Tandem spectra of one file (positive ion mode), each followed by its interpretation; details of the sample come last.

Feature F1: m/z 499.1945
minor: [123.044 [C7H7O2+], 138.063, 140.068, 167.070 [C9H11O3+], 181.050 [C9H9O4+], 185.042 [C6H10NaO5+], 211.076 [C14H11O2+], 237.028, 272.100, 285.112 [C17H17O4+], 337.104 [C18H18NaO5+], 337.142 [C19H22NaO4+], 367.104, 480.247, 481.246]
moderate: [137.060 [C8H9O2+], 271.096 [C16H15O4+]]
major: [499.194 [C25H32NaO9+ (precursor)]]
Call: Likely formula C25H32O9 ([M+Na]+, ion C25H32NaO9+). Retention time: 173 s.

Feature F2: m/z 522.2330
minor: [85.028 [C4H5O2+], 137.060 [C8H9O2+], 175.075 [C11H11O2+], 201.091, 308.136]
moderate: [189.091 [C12H13O2+], 190.099, 241.086 [C15H13O3+], 269.081 [C16H13O4+], 297.148 [C19H21O3+], 326.146]
major: [307.133, 325.143 [C20H21O4+]]
Call: Likely formula C26H32O10 ([M+NH4]+, ion C26H36NO10+). Retention time: 181 s.

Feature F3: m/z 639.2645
minor: [181.049, 241.086 [C15H13O3+], 298.152]
moderate: [85.028 [C4H5O2+], 145.049 [C6H9O4+], 211.075 [C14H11O2+], 225.091 [C15H13O2+], 237.091 [C16H13O2+], 280.141, 315.159 [C19H23O4+]]
major: [279.138 [C19H19O2+], 297.148 [C19H21O3+]]
Call: Composition C31H43O14+; not identified further. Retention time: 183 s.

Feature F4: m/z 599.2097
minor: [206.050]
moderate: [249.112 [C14H17O4+]]
major: [205.047 [C9H10NaO4+], 599.209 [C29H36NaO12+ (precursor)]]
Call: Likely formula C29H36O12 ([M+Na]+, ion C29H36NaO12+). Retention time: 190 s.

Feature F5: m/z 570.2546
minor: [85.028, 201.091, 251.091, 317.138, 362.169]
moderate: [167.070 [C9H11O3+], 181.050 [C9H9O4+], 181.086 [C10H13O3+], 189.091 [C12H13O2+], 205.047, 220.105, 249.112 [C14H17O4+], 343.153 [C20H23O5+], 361.164 [C20H25O6+]]
major: [219.101 [C13H15O3+]]
Call: Likely formula C27H36O12 ([M+NH4]+, ion C27H40NO12+). Retention time: 195 s.

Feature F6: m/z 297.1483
minor: [99.080, 105.070 [C8H9+], 134.068, 211.075, 223.075]
moderate: [177.091, 191.107, 237.091, 279.137 [C19H19O2+ (loss of H2O)], 297.148 [C19H21O3+ (precursor)]]
major: [107.049 [C7H7O+], 133.065 [C9H9O+]]
Call: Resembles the [M+H-H2O]+ spectrum of Enterolactone (O=C1OCC(Cc2cccc(O)c2)C1Cc1cccc(O)c1, m/z 281.1172); the precursor differs by +CH4. 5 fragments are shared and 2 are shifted. That gives C19H21O3+. Treat the relationship as a lead only. Retention time: 217 s.

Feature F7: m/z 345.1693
minor: [121.065, 138.063, 145.065, 164.079, 189.091, 295.132 [C19H19O3+ (loss of CH6O2)], 324.104]
moderate: [131.049 [C9H7O+], 133.065 [C9H9O+], 135.080 [C9H11O+], 151.075 [C9H11O2+], 181.049 [C9H9O4+], 313.107]
major: [137.060 [C8H9O2+], 163.075 [C10H11O2+]]
Call: Likely formula C20H24O5 ([M+H]+, ion C20H25O5+). Retention time: 218 s.
Structure candidates, most likely first: Secoisolariciresinol, COc1cc(CC(CO)C(CO)Cc2ccc(O)c(OC)c2)ccc1O as [M+H-H2O]+ 0.12; 3,4-Divanillyltetrahydrofuran, COc1cc(CC2COCC2Cc2ccc(O)c(OC)c2)ccc1O as [M+H]+ 0.03; something else 0.85

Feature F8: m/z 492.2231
minor: [199.075, 238.094, 253.086 [C16H13O3+]]
moderate: [181.049 [C9H9O4+], 211.075 [C14H11O2+], 225.091 [C15H13O2+], 277.122, 296.136, 313.143 [C19H21O4+]]
major: [237.091 [C16H13O2+], 295.133 [C19H19O3+]]
Call: Likely formula C25H30O9 ([M+NH4]+, ion C25H34NO9+). Retention time: 220 s.

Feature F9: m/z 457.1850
minor: [148.052, 185.096, 215.070, 241.086 [C15H13O3+]]
moderate: [85.028 [C4H5O2+], 107.049 [C7H7O+], 123.044 [C7H7O2+], 133.065 [C9H9O+], 147.044 [C9H7O2+], 147.080 [C10H11O+], 173.096 [C12H13O+], 253.086 [C16H13O3+], 296.136]
major: [295.133 [C19H19O3+]]
Call: Composition C25H29O8+; not identified further. Retention time: 224 s.

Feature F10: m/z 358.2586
minor: [62.060 [C2H8NO+], 95.086 [C7H11+]]
moderate: [55.055 [C4H7+], 81.070 [C6H9+], 83.049 [C5H7O+], 83.085 [C6H11+], 99.044 [C5H7O2+], 101.060 [C5H9O2+], 111.044 [C6H7O2+], 111.080 [C7H11O+], 123.117 [C9H15+], 129.054 [C6H9O3+], 147.065 [C6H11O4+], 157.086 [C8H13O3+], 175.096 [C8H15O4+], 213.112 [C11H17O4+]]
major: [102.091 [C5H12NO+], 358.259 [C19H36NO5+ (precursor)]]
Call: Ion formula probably C19H36NO5+. Retention time: 230 s.

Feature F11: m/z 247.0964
minor: [109.065, 119.085, 187.111, 229.123]
moderate: [159.080 [C11H11O+ (loss of C3H4O3)], 161.060 [C10H9O2+ (loss of C4H6O2)], 161.096 [C11H13O+ (loss of C3H2O3)], 175.075 [C11H11O2+ (loss of C3H4O2)], 177.087, 186.062, 187.075 [C12H11O2+ (loss of C2H4O2)], 189.091 [C12H13O2+ (loss of C2H2O2)], 191.106 [C12H15O2+ (loss of C2O2)], 219.101 [C13H15O3+ (loss of CO)], 247.096 [C14H15O4+ (precursor)]]
major: [124.087, 176.083 [C11H12O2+•], 190.062 [C11H10O3+•]]
Call: Composition C14H15O4+; not identified further. Retention time: 230 s.

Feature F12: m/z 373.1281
minor: [95.049 [C6H7O+], 107.085 [C8H11+], 109.065 [C7H9O+], 123.080 [C8H11O+], 125.096 [C8H13O+], 127.075 [C7H11O2+], 137.060 [C8H9O2+], 151.039 [C8H7O3+], 252.077]
moderate: [95.086 [C7H11+], 99.044 [C5H7O2+], 109.028 [C6H5O2+], 167.070 [C9H11O3+], 251.070 [C16H11O3+], 295.096 [C18H15O4+ (loss of C2H6O3)], 311.091 [C18H15O5+ (loss of C2H6O2)], 313.107 [C18H17O5+ (loss of C2H4O2)]]
major: [373.127 [C20H21O7+ (precursor)]]
Call: Composition C20H21O7+; not identified further. Retention time: 238 s.

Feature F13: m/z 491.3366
moderate: [107.085 [C8H11+], 135.080 [C9H11O+], 145.101 [C11H13+], 173.133 [C13H17+], 433.219, 473.250]
major: [147.117 [C11H15+], 161.096 [C11H13O+], 175.112 [C12H15O+], 189.127 [C13H17O+], 201.127 [C14H17O+], 203.143 [C14H19O+], 379.262 [C26H35O2+], 407.294 [C28H39O2+ (loss of CH8O4)], 419.294 [C29H39O2+ (loss of H8O4)], 425.305 [C28H41O3+ (loss of CH6O3)], 437.305 [C29H41O3+ (loss of 3 H2O)], 455.317 [C29H43O4+ (loss of 2 H2O)]]
Call: Composition C29H47O6+; not identified further. Retention time: 239 s.

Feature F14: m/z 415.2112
moderate: [69.034 [C4H5O+], 83.086 [C6H11+], 87.044 [C4H7O2+], 97.028 [C5H5O2+], 107.085 [C8H11+], 115.039 [C5H7O3+], 195.065 [C10H11O4+], 209.117 [C12H17O3+], 227.127 [C12H19O4+], 349.180 [C23H25O3+ (loss of CH6O3)], 361.179 [C24H25O3+ (loss of 3 H2O)]]
major: [97.101 [C7H13+], 107.049 [C7H7O+], 125.096 [C8H13O+], 131.049 [C9H7O+], 187.112 [C13H15O+], 189.112 [C9H17O4+], 307.169 [C21H23O2+]]
Call: Composition C24H31O6+; not identified further. Retention time: 243 s.

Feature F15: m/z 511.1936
minor: [89.060 [C4H9O2+], 99.044 [C5H7O2+], 109.065 [C7H9O+], 123.080 [C8H11O+], 125.096 [C8H13O+], 137.060 [C8H9O2+], 140.068, 151.075 [C9H11O2+], 163.075 [C10H11O2+], 167.070 [C9H11O3+], 185.042 [C6H10NaO5+], 319.094 [C18H16NaO4+], 347.125 [C20H20NaO4+], 350.141, 390.167]
moderate: [348.133 [C20H21NaO4+•], 349.141 [C20H22NaO4+]]
major: [511.194 [C26H32NaO9+ (precursor)]]
Call: Likely formula C26H32O9 ([M+Na]+, ion C26H32NaO9+). Retention time: 248 s.

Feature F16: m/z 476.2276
minor: [81.070, 211.075 [C14H11O2+], 223.075, 251.106, 280.142]
moderate: [85.028 [C4H5O2+], 99.080 [C6H11O+], 237.091 [C16H13O2+], 279.138 [C19H19O2+], 298.152]
major: [297.148 [C19H21O3+]]
Call: Likely formula C25H30O8 ([M+NH4]+, ion C25H34NO8+). Retention time: 252 s.
Structure candidates for C25H30O8 [M+NH4]+, most likely first: O=C1CCCCc2ccc(O)c(c2)-c2cc(ccc2OC2OC(CO)C(O)C(O)C2O)CC1 0.14; O=C1CCCCc2ccc(OC3OC(CO)C(O)C(O)C3O)c(c2)Oc2ccc(cc2)CC1 0.11; something else 0.75

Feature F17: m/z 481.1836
minor: [123.042 [C5H8NaO2+], 125.096 [C8H13O+], 151.075 [C9H11O2+], 167.070 [C9H11O3+], 185.042 [C6H10NaO5+], 191.070 [C11H11O3+], 225.109 [C10H18NaO4+], 284.173, 285.112 [C17H17O4+], 297.111 [C16H18NaO4+], 335.182, 463.280]
moderate: [107.049 [C7H7O+], 137.060 [C8H9O2+], 189.127 [C13H17O+], 283.169 [C19H23O2+], 319.130 [C19H20NaO3+]]
major: [481.183 [C25H30NaO8+ (precursor)]]
Call: Likely formula C25H30O8 ([M+Na]+, ion C25H30NaO8+). Retention time: 252 s.

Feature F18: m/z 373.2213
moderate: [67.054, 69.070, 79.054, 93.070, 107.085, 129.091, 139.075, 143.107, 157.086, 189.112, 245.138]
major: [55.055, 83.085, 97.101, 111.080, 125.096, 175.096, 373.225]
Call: Not annotated. Retention time: 261 s.

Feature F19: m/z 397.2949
major: [71.049 [C4H7O+], 81.070 [C6H9+], 93.070 [C7H9+], 95.085 [C7H11+], 99.044 [C5H7O2+], 107.086 [C8H11+], 109.065 [C7H9O+], 109.101 [C8H13+], 121.101 [C9H13+], 123.080 [C8H11O+], 125.096 [C8H13O+], 127.112 [C8H15O+], 133.101 [C10H13+], 135.117 [C10H15+], 143.107 [C8H15O2+], 147.117 [C11H15+], 155.107 [C9H15O2+], 209.117 [C12H17O3+]]
Call: Likely formula C23H40O5 ([M+H]+, ion C23H41O5+). Retention time: 265 s.

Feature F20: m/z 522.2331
minor: [147.080, 153.055 [C8H9O3+], 178.062, 179.070, 185.096, 191.070]
moderate: [107.049 [C7H7O+], 133.065 [C9H9O+], 177.054 [C10H9O3+], 326.146]
major: [325.143 [C20H21O4+]]
Call: Likely formula C26H32O10 ([M+NH4]+, ion C26H36NO10+). Retention time: 270 s.
Structure candidates for C26H32O10 [M+NH4]+, most likely first: Myricatomentoside I, COc1c2ccc(c1OC1OC(CO)C(O)C(O)C1O)CCCCC(=O)CCc1ccc(O)c(c1)O2 0.15; COc1cc2ccc1Oc1cc(ccc1O)CCC(OC1OC(CO)C(O)C(O)C1O)CC(=O)CC2 0.06; something else 0.79

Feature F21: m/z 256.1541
moderate: [57.070 [C4H9+], 69.070 [C5H9+], 71.086 [C5H11+], 81.070 [C6H9+], 83.085 [C6H11+], 93.070 [C7H9+], 95.086 [C7H11+], 99.080 [C6H11O+], 109.101 [C8H13+], 117.091 [C6H13O2+], 121.101 [C9H13+], 125.096 [C8H13O+], 235.090, 237.149, 239.127 [C13H19O4+ (loss of NH3)]]
major: [59.049 [C3H7O+], 105.033 [C7H5O+], 163.075 [C10H11O2+ (loss of C3H11NO2)]]
Call: Composition C13H22NO4+; not identified further. Likely class: Benzene and substituted derivatives. Retention time: 274 s.

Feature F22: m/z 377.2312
moderate: [71.049 [C4H7O+], 81.070 [C6H9+], 85.065 [C5H9O+], 93.070 [C7H9+], 95.085 [C7H11+], 99.044 [C5H7O2+], 107.085 [C8H11+], 121.101 [C9H13+], 123.080 [C8H11O+], 125.096 [C8H13O+], 127.112 [C8H15O+], 133.101 [C10H13+], 135.080 [C9H11O+], 149.096 [C10H13O+], 155.107 [C9H15O2+], 165.127 [C11H17O+], 189.127 [C13H17O+]]
major: [377.230 [C22H33O5+ (precursor)]]
Call: Ion formula probably C22H33O5+. Retention time: 298 s.

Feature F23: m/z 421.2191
minor: [81.070 [C6H9+], 93.070 [C7H9+], 95.085 [C7H11+], 99.044 [C5H7O2+], 107.086 [C8H11+], 109.065 [C7H9O+], 113.060 [C6H9O2+], 123.080 [C8H11O+], 125.096 [C8H13O+], 135.081, 362.238]
moderate: [123.042 [C5H8NaO2+], 137.060 [C8H9O2+], 234.119, 403.285]
major: [211.094 [C9H16NaO4+], 233.115 [C12H18NaO3+], 421.219 [C21H34NaO7+ (precursor)]]
Call: Likely formula C21H34O7 ([M+Na]+, ion C21H34NaO7+). Retention time: 306 s.

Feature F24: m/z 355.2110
minor: [81.070, 95.085 [C7H11+], 97.101 [C7H13+], 108.089, 308.900]
moderate: [93.070 [C7H9+], 121.101 [C9H13+], 125.096 [C8H13O+], 149.096 [C10H13O+], 168.110, 189.112 [C9H17O4+], 355.212 [C19H31O6+ (precursor)]]
major: [107.086 [C8H11+], 167.107 [C10H15O2+]]
Call: Composition C19H31O6+; not identified further. Retention time: 310 s.

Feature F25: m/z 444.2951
moderate: [71.049 [C4H7O+], 81.070 [C6H9+], 83.049 [C5H7O+], 93.070 [C7H9+], 95.085 [C7H11+], 99.044 [C5H7O2+], 107.085 [C8H11+], 109.065 [C7H9O+], 109.101 [C8H13+], 121.101 [C9H13+], 123.080 [C8H11O+], 125.096 [C8H13O+], 133.101 [C10H13+], 147.117 [C11H15+], 149.096 [C10H13O+], 151.112 [C10H15O+], 165.128 [C11H17O+]]
major: [59.049 [C3H7O+]]
Call: Composition C23H42NO7+; not identified further. Retention time: 318 s.

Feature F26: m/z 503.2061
moderate: [133.065 [C9H9O+], 179.070 [C10H11O3+], 191.070 [C11H11O3+], 192.078 [C11H12O3+•], 193.049 [C10H9O4+], 207.064 [C11H11O4+], 225.076 [C11H13O5+], 251.070 [C16H11O3+], 445.294, 453.170 [C29H25O5+ (loss of CH6O2)], 485.196 [C30H29O6+ (loss of H2O)]]
major: [107.049 [C7H7O+], 163.039 [C9H7O3+], 167.070 [C9H11O3+], 265.122 [C18H17O2+], 293.117 [C19H17O3+], 473.195 [C29H29O6+ (loss of CH2O)], 503.203 [C30H31O7+ (precursor)]]
Call: Composition C30H31O7+; not identified further. Retention time: 327 s.

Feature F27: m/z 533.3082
minor: [81.070 [C6H9+], 93.070 [C7H9+], 109.101 [C8H13+], 123.042 [C5H8NaO2+], 227.125 [C10H20NaO4+], 245.137 [C10H22NaO5+], 277.177 [C15H26NaO3+], 333.203 [C18H30NaO4+], 417.224 [C22H34NaO6+], 475.265 [C25H40NaO7+ (loss of C3H6O)]]
moderate: [59.049 [C3H7O+], 95.085 [C7H11+], 107.085 [C8H11+], 119.085 [C9H11+], 125.096 [C8H13O+], 191.105 [C10H16NaO2+], 291.157 [C15H24NaO4+]]
major: [533.309 [C28H46NaO8+ (precursor)]]
Call: Likely formula C28H46O8 ([M+Na]+, ion C28H46NaO8+). Retention time: 348 s.

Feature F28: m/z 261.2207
moderate: [95.085 [C7H11+], 107.085 [C8H11+], 121.101 [C9H13+], 135.117 [C10H15+], 145.101 [C11H13+], 151.112 [C10H15O+], 159.117 [C12H15+], 161.132 [C12H17+], 173.132 [C13H17+ (loss of C5H12O)]]
major: [93.070 [C7H9+], 109.101 [C8H13+], 133.101 [C10H13+], 147.117 [C11H15+], 187.148 [C14H19+ (loss of C4H10O)], 201.164 [C15H21+ (loss of C3H8O)], 203.179 [C15H23+ (loss of C3H6O)], 243.210 [C18H27+ (loss of H2O)], 261.221 [C18H29O+ (precursor)]]
Call: Composition C18H29O+; not identified further. Retention time: 363 s.

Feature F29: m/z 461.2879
moderate: [81.070 [C6H9+], 83.049 [C5H7O+], 93.070 [C7H9+], 95.085 [C7H11+], 99.044 [C5H7O2+], 105.034 [C7H5O+], 107.085 [C8H11+], 109.065 [C7H9O+], 109.101 [C8H13+], 121.101 [C9H13+], 125.096 [C8H13O+], 127.112 [C8H15O+], 135.081 [C9H11O+], 147.117 [C11H15+], 149.059 [C9H9O2+], 333.204, 351.213]
major: [461.291 [C27H41O6+ (precursor)]]
Call: Composition C27H41O6+; not identified further. Retention time: 364 s.

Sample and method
Source given for the study: built environment
MS platform: Q Exactive
This injection: setting: office building; surface location: elevator_DoorClose; extract: 50% ethanol; material: plastic surface swab; method: C18 positive ESI Q Exactive Plus
Title: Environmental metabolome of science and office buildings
Keywords: built environment
